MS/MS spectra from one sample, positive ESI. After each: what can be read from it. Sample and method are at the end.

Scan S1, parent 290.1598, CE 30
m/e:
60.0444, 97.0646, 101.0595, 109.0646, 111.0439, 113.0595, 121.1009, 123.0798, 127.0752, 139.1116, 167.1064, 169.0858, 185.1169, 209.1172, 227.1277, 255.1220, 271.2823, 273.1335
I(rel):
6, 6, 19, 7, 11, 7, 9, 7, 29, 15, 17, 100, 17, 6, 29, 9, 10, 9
Fragment formulas: 227.1277 C12H19O4+, 185.1169 C10H17O3+, 169.0858 C9H13O3+, 167.1064 C10H15O2+, 127.0752 C7H11O2+, 101.0595 C5H9O2+. The ion is C13H24NO6+. Estimated probability 0.99. RT = 2.6 min

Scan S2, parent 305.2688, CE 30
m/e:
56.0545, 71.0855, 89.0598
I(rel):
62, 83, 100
The ion is C17H37O4+. Estimated probability 0.92. RT = 2.7 min.
Ranked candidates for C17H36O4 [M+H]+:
  2-[2-(2-undecoxyethoxy)ethoxy]ethanol, CCCCCCCCCCCOCCOCCOCCO 0.18
  2-[2-[2-(8-methyldecoxy)ethoxy]ethoxy]ethanol, CCC(C)CCCCCCCOCCOCCOCCO 0.03
  other 0.79

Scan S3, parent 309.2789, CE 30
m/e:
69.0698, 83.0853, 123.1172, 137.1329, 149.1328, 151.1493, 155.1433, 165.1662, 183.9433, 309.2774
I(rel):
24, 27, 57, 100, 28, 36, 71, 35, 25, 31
Peaks explained: 155.1433 C10H19O+, 149.1328 C11H17+, 137.1329 C10H17+, 123.1172 C9H15+. The ion is C20H37O2+. Estimated probability 0.99. RT = 2.7 min

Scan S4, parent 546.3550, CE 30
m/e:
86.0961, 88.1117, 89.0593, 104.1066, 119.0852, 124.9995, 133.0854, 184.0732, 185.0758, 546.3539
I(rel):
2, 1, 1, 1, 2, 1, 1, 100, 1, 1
The ion is C28H53NO7P+. Estimated probability 0.99. RT = 2.6 min

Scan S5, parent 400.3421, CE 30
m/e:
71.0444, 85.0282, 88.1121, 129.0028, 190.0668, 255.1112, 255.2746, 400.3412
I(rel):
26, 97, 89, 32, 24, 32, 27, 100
Fragments: 88.1121 C5H14N+, 85.0282 C4H5O2+. The ion is C23H46NO4+. Estimated probability 0.90. RT = 2.7 min

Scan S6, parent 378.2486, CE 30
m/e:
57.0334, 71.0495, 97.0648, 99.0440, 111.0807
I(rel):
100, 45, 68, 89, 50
Peaks explained: 99.0440 C5H7O2+, 57.0334 C3H5O+. The ion is C18H36NO7+. Estimated probability 0.99. RT = 2.8 min

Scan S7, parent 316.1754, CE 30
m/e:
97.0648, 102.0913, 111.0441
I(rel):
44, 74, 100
Assigned ions: 111.0441 C6H7O2+, 102.0913 C5H12NO+, 97.0648 C6H9O+. The ion is C15H26NO6+. Estimated probability 0.91. RT = 2.8 min

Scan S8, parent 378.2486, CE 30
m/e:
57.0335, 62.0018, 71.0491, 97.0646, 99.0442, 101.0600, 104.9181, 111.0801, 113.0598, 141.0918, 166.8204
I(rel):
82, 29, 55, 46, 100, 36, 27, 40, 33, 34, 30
Fragments: 111.0801 C7H11O+, 101.0600 C5H9O2+, 99.0442 C5H7O2+, 97.0646 C6H9O+, 71.0491 C4H7O+, 57.0335 C3H5O+. The ion is C18H36NO7+. Estimated probability 0.98. RT = 2.6 min

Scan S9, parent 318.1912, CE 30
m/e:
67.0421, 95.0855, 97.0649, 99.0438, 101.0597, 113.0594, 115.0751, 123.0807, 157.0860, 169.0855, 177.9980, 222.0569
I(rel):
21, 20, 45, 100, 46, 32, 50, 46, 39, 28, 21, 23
Fragments: 157.0860 C8H13O3+, 123.0807 C8H11O+, 115.0751 C6H11O2+, 101.0597 C5H9O2+, 99.0438 C5H7O2+, 97.0649 C6H9O+. Tentative composition C15H28NO6+. Estimated probability 0.87. RT = 2.7 min

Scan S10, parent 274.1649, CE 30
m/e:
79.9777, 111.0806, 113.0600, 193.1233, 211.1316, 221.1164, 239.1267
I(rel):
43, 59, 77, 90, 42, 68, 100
Main product ions: 239.1267 C13H19O4+, 113.0600 C6H9O2+. Likely formula C13H20O5 ([M+NH4]+, ion C13H24NO5+). Estimated probability 0.97. RT = 2.6 min

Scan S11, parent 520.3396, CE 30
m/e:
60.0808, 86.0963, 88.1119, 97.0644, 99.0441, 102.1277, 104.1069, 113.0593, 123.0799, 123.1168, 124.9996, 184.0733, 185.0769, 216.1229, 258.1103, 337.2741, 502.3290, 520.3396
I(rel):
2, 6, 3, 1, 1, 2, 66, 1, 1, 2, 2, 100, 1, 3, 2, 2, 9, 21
Fragment formulas: 502.3290 C26H49NO6P+, 184.0733 C5H15NO4P+, 104.1069 C5H14NO+. Level 3: LPC 18:2 | C26H50NO7P | [M+H]+. RT = 2.6 min

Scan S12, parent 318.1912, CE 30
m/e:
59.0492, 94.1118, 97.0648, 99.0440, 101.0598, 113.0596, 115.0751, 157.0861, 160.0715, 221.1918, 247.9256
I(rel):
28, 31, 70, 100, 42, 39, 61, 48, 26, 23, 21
Main product ions: 157.0861 C8H13O3+, 115.0751 C6H11O2+, 113.0596 C6H9O2+, 101.0598 C5H9O2+, 99.0440 C5H7O2+, 97.0648 C6H9O+. Tentative composition C15H28NO6+. Estimated probability 0.87. RT = 2.6 min

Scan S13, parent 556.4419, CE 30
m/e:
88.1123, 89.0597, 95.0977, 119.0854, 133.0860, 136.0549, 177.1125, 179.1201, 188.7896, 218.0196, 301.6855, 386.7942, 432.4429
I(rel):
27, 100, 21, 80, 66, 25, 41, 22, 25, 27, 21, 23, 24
Fragments: 133.0860 C6H13O3+, 119.0854 C9H11+, 89.0597 C4H9O2+. The ion is C28H62NO9+. Estimated probability 0.95. RT = 2.5 min

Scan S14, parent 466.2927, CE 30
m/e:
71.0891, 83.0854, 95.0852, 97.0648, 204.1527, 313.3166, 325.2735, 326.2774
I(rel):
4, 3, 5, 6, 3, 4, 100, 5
Fragment formulas: 325.2735 C20H37O3+, 97.0648 C6H9O+. [M+H]+ of LPE 17:1, C22H44NO7P (rule-based lipid annotation). The chain is known only by its carbons and double bonds. RT = 2.7 min

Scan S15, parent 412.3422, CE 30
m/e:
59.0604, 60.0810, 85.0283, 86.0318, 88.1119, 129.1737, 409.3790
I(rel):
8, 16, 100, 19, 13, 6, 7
Peaks explained: 88.1119 C5H14N+, 85.0283 C4H5O2+, 60.0810 C3H10N+. The ion is C24H46NO4+. Class: Fatty Acyls. Estimated probability 0.99. RT = 2.6 min

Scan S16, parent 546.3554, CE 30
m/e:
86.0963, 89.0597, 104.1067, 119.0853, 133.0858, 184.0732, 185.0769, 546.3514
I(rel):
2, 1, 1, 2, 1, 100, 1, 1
The ion is C28H53NO7P+. Class: Glycerophospholipids. Estimated probability 0.99. RT = 2.7 min

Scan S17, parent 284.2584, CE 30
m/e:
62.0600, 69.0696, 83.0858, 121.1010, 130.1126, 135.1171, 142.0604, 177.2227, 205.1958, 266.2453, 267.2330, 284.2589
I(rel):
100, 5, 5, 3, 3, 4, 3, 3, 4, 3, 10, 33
Assigned ions: 83.0858 C6H11+, 69.0696 C5H9+, 62.0600 C2H8NO+. N-acylethanolamine; NAE 15:1; C17H33NO2; [M+H]+. RT = 2.6 min

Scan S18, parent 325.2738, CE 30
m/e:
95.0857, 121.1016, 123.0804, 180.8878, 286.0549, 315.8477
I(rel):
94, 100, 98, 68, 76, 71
Fragments: 123.0804 C8H11O+, 121.1016 C9H13+. The ion is C20H37O3+. Estimated probability 0.94. RT = 2.6 min

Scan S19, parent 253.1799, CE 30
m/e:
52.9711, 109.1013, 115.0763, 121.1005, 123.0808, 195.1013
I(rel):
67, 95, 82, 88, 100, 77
Assigned ions: 123.0808 C8H11O+, 109.1013 C8H13+. The ion is C15H25O3+. Estimated probability 0.92. RT = 2.6 min.
Ranked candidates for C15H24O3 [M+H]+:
  1-(2,6,6-trimethyl-3-oxocyclohexen-1-yl)butan-2-yl acetate, CCC(CC1=C(C)C(=O)CCC1(C)C)OC(C)=O 0.05
  4-(2,6,6-trimethyl-3-oxocyclohexen-1-yl)butan-2-yl acetate, CC(=O)OC(C)CCC1=C(C)C(=O)CCC1(C)C (in silico) 0.04
  CC(=O)OC1CC2OC(C)(C1)C1CC(C)(C)CC21 0.03
  other 0.88

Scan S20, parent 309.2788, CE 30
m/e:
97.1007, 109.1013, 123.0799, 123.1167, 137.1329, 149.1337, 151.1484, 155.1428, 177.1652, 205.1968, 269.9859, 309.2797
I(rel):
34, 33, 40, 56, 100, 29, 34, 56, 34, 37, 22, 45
Fragments: 155.1428 C10H19O+, 137.1329 C10H17+, 123.1167 C9H15+. The ion is C20H37O2+. Estimated probability 1.00. RT = 2.8 min

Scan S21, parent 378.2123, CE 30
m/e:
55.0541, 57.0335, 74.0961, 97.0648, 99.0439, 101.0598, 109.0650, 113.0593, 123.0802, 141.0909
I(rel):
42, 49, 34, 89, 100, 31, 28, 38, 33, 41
Fragments: 141.0909 C8H13O2+, 113.0593 C6H9O2+, 99.0439 C5H7O2+, 97.0648 C6H9O+, 57.0335 C3H5O+, 55.0541 C4H7+. The ion is C17H32NO8+. Estimated probability 0.98. RT = 2.7 min

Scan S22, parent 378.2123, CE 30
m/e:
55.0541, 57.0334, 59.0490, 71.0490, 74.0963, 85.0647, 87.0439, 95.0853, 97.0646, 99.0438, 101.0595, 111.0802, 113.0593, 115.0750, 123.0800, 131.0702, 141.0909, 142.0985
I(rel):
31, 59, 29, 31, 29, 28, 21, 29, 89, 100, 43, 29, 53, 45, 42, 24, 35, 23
Assigned ions: 115.0750 C6H11O2+, 113.0593 C6H9O2+, 101.0595 C5H9O2+, 99.0438 C5H7O2+, 97.0646 C6H9O+, 57.0334 C3H5O+. The ion is C17H32NO8+. Estimated probability 0.91. RT = 2.6 min

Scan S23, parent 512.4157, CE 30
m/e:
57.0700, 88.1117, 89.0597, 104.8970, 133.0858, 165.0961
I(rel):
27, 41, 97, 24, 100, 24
The ion is C26H58NO8+. Estimated probability 1.00. RT = 2.6 min

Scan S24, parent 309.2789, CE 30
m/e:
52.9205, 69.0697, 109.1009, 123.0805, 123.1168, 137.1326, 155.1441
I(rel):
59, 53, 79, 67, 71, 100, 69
Fragment formulas: 137.1326 C10H17+, 123.1168 C9H15+, 109.1009 C8H13+. The ion is C20H37O2+. Estimated probability 1.00. RT = 2.6 min

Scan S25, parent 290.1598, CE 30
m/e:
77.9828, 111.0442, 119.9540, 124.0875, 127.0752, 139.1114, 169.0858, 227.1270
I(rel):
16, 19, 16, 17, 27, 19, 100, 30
Peaks explained: 227.1270 C12H19O4+, 169.0858 C9H13O3+. Likely formula C13H20O6 ([M+NH4]+, ion C13H24NO6+). Estimated probability 0.88. RT = 2.7 min

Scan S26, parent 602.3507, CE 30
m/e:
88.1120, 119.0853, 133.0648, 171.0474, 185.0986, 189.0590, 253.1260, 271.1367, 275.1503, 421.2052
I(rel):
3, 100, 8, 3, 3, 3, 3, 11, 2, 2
Not annotated. RT = 2.7 min

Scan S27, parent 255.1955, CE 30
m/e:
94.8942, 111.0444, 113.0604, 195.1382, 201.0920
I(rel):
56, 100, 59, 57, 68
Assigned ions: 113.0604 C6H9O2+, 111.0444 C6H7O2+. The ion is C15H27O3+. Estimated probability 0.93. RT = 2.7 min

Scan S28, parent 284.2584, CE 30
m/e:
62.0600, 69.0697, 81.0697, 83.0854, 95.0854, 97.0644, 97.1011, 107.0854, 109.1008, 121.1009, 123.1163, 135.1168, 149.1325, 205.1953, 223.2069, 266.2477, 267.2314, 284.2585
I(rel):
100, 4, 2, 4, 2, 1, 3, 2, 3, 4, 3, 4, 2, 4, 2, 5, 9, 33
Assigned ions: 267.2314 C17H31O2+, 266.2477 C17H32NO+, 62.0600 C2H8NO+. NAE 15:1, C17H33NO2, [M+H]+; N-acylethanolamine by its class-specific fragments. The chain is known only by its carbons and double bonds. RT = 2.8 min

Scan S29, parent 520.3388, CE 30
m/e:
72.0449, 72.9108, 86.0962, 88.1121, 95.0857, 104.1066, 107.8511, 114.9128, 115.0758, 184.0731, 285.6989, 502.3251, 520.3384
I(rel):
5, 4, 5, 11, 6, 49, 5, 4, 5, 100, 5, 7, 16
Fragment formulas: 184.0731 C5H15NO4P+, 104.1066 C5H14NO+, 95.0857 C7H11+, 88.1121 C5H14N+. LPC 18:2, C26H50NO7P, [M+H]+; lysophosphatidylcholine by its class-specific fragments. Double-bond position and branching are not determined. RT = 2.7 min

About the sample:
Organism or sample type: Caenorhabditis elegans
Acquired on: Thermo Orbitrap ID-X Tribrid
Sample metadata: material: whole worms (day 1 adults); time: day 1 adult; medium: NGM plates with OP50, 51 mM NaCl; genotype: wild type; method: positive mode lipidomics, C18; sample source: C.Elegans tissue
Title: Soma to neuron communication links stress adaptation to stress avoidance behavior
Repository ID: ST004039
